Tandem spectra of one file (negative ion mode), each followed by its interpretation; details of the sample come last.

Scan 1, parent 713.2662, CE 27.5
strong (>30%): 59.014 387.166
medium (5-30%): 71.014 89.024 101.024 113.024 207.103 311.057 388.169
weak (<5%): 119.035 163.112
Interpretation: Assigned ions: 387.166 C18H27O9-, 89.024 C3H5O3-, 71.014 C3H3O2-, 59.014 C2H3O2-. Composition C33H45O17-; not identified further. Estimated probability 0.97.

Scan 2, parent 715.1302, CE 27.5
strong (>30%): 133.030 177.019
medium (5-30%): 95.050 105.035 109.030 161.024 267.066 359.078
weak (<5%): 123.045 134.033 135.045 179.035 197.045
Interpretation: Main product ions: 177.019 C9H5O4-, 161.024 C9H5O3-, 133.030 C8H5O2-. Likely formula C36H28O16 ([M-H]-, ion C36H27O16-). Estimated probability 0.95.

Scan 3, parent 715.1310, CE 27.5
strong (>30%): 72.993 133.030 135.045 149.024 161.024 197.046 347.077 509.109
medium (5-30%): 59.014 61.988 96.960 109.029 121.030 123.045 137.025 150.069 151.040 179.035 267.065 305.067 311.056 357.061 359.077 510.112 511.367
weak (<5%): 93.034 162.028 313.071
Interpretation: Likely formula C36H28O16 ([M-H]-, ion C36H27O16-). Estimated probability 0.98.

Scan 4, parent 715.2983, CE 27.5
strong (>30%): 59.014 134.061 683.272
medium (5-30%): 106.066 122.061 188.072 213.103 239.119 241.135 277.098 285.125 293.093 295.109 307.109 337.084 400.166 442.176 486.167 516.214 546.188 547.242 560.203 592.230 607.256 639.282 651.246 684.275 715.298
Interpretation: Fragments: 683.272 C37H39N4O9-, 639.282 C36H39N4O7-, 560.203 C30H30N3O8-, 134.061 C8H8NO-, 122.061 C7H8NO-, 59.014 C2H3O2-. Likely formula C38H44N4O10 ([M-H]-, ion C38H43N4O10-). Estimated probability 0.98.

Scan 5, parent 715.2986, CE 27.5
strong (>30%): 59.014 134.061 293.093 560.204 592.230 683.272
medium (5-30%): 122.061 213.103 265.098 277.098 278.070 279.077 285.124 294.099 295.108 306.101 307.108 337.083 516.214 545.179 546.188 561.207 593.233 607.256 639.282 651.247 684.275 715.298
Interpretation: Main product ions: 683.272 C37H39N4O9-, 592.230 C31H34N3O9-, 560.204 C30H30N3O8-, 293.093 C17H13N2O3-. Likely formula C38H44N4O10 ([M-H]-, ion C38H43N4O10-). Likely class: Tetrapyrroles and derivatives. Estimated probability 0.97.

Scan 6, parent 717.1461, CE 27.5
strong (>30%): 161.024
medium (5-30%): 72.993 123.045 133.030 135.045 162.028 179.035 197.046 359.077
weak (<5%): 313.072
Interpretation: Assigned ions: 359.077 C18H15O8-, 161.024 C9H5O3-, 133.030 C8H5O2-. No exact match. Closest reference: Sagerinic acid, O=C(O)C(Cc1ccc(O)c(O)c1)OC(=O)C1C(C(=O)OC(Cc2ccc(O)c(O)c2)C(=O)O)C(c2ccc(O)c(O)c2)C1c1ccc(O)c(O)c1 ([M-H]- 719.1618), shifted by -2.0157 (-H2). Ion C36H29O16-, neutral C36H30O16. Reads as two fewer hydrogens (one more ring or double bond). The scaffold is a hypothesis. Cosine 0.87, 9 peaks.

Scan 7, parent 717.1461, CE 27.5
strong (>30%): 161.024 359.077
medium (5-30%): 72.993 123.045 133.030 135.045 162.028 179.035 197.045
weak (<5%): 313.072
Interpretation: Fragments: 359.077 C18H15O8-, 161.024 C9H5O3-, 133.030 C8H5O2-. Likely formula C36H30O16 ([M-H]-, ion C36H29O16-). Estimated probability 0.99.

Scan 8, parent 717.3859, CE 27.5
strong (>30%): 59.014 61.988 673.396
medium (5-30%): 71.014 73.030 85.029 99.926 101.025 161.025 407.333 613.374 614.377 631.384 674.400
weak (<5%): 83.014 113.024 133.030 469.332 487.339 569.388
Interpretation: Main product ions: 673.396 C38H57O10-, 613.374 C36H53O8-, 161.025 C9H5O3-, 101.025 C4H5O3-, 71.014 C3H3O2-, 59.014 C2H3O2-. Composition C39H57O12-; not identified further. Estimated probability 0.93.

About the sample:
Organism listed for the study: Perilla frutescens
Acquired on: Q Exactive
Project: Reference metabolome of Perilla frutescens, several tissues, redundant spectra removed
